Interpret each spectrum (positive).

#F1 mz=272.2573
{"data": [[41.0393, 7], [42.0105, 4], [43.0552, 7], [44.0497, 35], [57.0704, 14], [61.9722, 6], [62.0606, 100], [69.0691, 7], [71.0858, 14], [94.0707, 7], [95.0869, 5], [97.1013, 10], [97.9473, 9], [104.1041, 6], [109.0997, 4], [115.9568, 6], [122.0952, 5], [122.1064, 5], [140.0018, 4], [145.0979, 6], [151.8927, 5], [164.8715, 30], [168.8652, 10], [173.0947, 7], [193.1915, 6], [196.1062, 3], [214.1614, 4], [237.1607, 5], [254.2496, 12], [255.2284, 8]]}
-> NAE 14:0, C16H33NO2, [M+H]+; N-acylethanolamine by its class-specific fragments. Branching and the place of the chain on the backbone are not determined.
Peak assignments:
  m/z 41.0393 C3H5+
  m/z 43.0552 C3H7+
  m/z 44.0497 C2H6N+
  m/z 57.0704 C4H9+
  m/z 62.0606 C2H8NO+
  m/z 69.0691 C5H9+
  m/z 71.0858 C5H11+
  m/z 97.1013 C7H13+ (C9H21NO2 lost)
  m/z 122.0952 C8H12N+ (C8H22O2 lost)

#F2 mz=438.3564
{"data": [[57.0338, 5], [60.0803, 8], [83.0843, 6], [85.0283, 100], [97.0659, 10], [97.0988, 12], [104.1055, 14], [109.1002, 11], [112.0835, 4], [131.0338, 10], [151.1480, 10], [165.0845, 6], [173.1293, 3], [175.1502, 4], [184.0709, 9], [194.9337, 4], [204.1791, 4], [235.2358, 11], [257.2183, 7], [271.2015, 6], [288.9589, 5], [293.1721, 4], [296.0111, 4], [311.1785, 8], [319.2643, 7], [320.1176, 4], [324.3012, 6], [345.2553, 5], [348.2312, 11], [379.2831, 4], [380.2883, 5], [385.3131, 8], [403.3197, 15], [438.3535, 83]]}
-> Level 3: CAR 19:2 | C26H47NO4 | [M+H]+.
Peak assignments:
  m/z 57.0338 C3H5O+
  m/z 60.0803 C3H10N+
  m/z 83.0843 C6H11+
  m/z 85.0283 C4H5O2+
  m/z 109.1002 C8H13+
  m/z 131.0338 C5H7O4+
  m/z 151.1480 C11H19+
  m/z 319.2643 C21H35O2+ (C5H13NO2 lost)
  m/z 403.3197 C26H43O3+ (H2O + NH3 lost)
  m/z 438.3535 C26H48NO4+ precursor

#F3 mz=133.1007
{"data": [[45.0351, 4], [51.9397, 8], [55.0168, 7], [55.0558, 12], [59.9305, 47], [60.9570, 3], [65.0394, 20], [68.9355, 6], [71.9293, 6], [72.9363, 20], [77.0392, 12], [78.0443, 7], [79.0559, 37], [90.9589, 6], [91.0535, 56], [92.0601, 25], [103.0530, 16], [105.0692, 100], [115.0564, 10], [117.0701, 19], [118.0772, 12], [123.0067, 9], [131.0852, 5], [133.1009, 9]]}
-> Composition C10H13+; not identified further.
Peak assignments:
  m/z 65.0394 C5H5+ (C5H8 lost)
  m/z 77.0392 C6H5+ (C4H8 lost)
  m/z 91.0535 C7H7+ (C3H6 lost)
  m/z 103.0530 C8H7+ (C2H6 lost)
  m/z 105.0692 C8H9+ (C2H4 lost)
  m/z 117.0701 C9H9+ (CH4 lost)
  m/z 118.0772 C9H10+•
  m/z 133.1009 C10H13+ precursor

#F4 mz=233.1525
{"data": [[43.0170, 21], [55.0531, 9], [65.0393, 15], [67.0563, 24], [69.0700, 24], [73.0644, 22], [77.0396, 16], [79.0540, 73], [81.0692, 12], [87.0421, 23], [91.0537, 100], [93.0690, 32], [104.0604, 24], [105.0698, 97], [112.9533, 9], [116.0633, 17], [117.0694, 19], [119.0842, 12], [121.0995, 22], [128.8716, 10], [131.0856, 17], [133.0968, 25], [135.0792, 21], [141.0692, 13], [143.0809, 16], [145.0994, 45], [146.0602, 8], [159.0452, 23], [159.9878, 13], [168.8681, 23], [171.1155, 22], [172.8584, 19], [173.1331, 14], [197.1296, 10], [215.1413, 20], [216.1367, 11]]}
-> Composition C15H21O2+; not identified further.
Peak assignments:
  m/z 43.0170 C2H3O+ (C13H18O lost)
  m/z 55.0531 C4H7+ (C11H14O2 lost)
  m/z 65.0393 C5H5+ (C10H16O2 lost)
  m/z 69.0700 C5H9+ (C10H12O2 lost)
  m/z 73.0644 C4H9O+ (C11H12O lost)
  m/z 77.0396 C6H5+ (C9H16O2 lost)
  m/z 79.0540 C6H7+ (C9H14O2 lost)
  m/z 81.0692 C6H9+ (C9H12O2 lost)
  m/z 91.0537 C7H7+ (C8H14O2 lost)
  m/z 93.0690 C7H9+ (C8H12O2 lost)
  m/z 105.0698 C8H9+ (C7H12O2 lost)
  m/z 117.0694 C9H9+ (C6H12O2 lost)
  m/z 119.0842 C9H11+ (C6H10O2 lost)
  m/z 131.0856 C10H11+ (C5H10O2 lost)
  m/z 135.0792 C9H11O+ (C6H10O lost)
  m/z 171.1155 C13H15+ (C2H6O2 lost)
  m/z 173.1331 C13H17+ (C2H4O2 lost)
  m/z 215.1413 C15H19O+ (H2O lost)

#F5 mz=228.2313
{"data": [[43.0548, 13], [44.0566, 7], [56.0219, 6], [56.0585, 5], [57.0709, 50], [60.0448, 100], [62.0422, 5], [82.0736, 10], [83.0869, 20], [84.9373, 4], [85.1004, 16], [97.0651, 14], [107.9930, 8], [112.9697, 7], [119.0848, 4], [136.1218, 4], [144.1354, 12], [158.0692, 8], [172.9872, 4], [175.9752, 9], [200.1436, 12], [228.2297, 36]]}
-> Composition C14H30NO+; not identified further.
Peak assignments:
  m/z 43.0548 C3H7+ (C11H23NO lost)
  m/z 57.0709 C4H9+ (C10H21NO lost)
  m/z 60.0448 C2H6NO+ (C12H24 lost)
  m/z 85.1004 C6H13+ (C8H17NO lost)
  m/z 97.0651 C6H9O+ (C8H21N lost)
  m/z 228.2297 C14H30NO+ precursor

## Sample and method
Organism: Homo sapiens
Acquired on: 6545 Q-TOF LC/MS
Study: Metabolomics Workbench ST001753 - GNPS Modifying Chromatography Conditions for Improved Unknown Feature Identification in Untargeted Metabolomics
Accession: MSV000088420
